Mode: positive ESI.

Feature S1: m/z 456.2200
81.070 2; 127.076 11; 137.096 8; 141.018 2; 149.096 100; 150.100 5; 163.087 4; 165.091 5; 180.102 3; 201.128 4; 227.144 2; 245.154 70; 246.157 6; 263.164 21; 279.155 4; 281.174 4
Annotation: C22H34NO9+; most likely C22H30O9 as [M+NH4]+. No structure assigned. Estimated probability 0.97. RT = 3.3 min.
Annotated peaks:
127.076: C7H11O2+
137.096: C9H13O+
149.096: C10H13O+
165.091: C10H13O2+
245.154: C16H21O2+
263.164: C16H23O3+

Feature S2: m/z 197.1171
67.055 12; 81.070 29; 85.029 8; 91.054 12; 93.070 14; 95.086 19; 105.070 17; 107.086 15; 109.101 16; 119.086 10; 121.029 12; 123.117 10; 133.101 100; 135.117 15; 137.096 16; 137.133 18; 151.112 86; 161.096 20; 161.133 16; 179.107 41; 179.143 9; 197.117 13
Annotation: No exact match. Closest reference: Sebacic acid, O=C(O)CCCCCCCCC(=O)O ([M+H-H2O]+ 185.1172), shifted by +12.0000 (+C). (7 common, 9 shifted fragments) Ion formula C11H17O3+. The link is tentative. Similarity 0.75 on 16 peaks. RT = 3.4 min.
Annotated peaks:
67.055: C5H7+
81.070: C6H9+
91.054: C7H7+
93.070: C7H9+
95.086: C7H11+
105.070: C8H9+
107.086: C8H11+
109.101: C8H13+
119.086: C9H11+
123.117: C9H15+
133.101: C10H13+
151.112: C10H15O+
161.096: C11H13O+
179.107: C11H15O2+
197.117: C11H17O3+ (precursor)

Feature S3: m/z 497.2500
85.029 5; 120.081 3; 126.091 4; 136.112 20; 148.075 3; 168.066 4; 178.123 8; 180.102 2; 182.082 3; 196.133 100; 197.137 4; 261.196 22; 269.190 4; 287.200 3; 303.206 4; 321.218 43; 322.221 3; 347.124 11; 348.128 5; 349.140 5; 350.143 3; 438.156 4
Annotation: Ion formula C24H37N2O9+; adduct and structure open. Another ion of the same compound would help confirm this. Estimated probability 0.92. RT = 3.3 min.
Annotated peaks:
85.029: C4H5O2+
126.091: C7H12NO+
136.112: C9H14N+
178.123: C11H16NO+
196.133: C11H18NO2+
261.196: C16H25N2O+
269.190: C19H25O+
321.218: C18H29N2O3+
349.140: C17H21N2O6+

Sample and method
Sample origin: Homo sapiens
Acquired on: Q Exactive
Study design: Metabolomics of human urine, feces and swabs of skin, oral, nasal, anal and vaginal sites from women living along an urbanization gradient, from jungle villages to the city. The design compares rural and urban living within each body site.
Run details: extract: methanol; method: C18 positive ESI, Q Exactive; clinical group: healthy; material: urine
Title: Amerindians UrbanizationGradient
Tags: feces, urine, skin, urban
Repository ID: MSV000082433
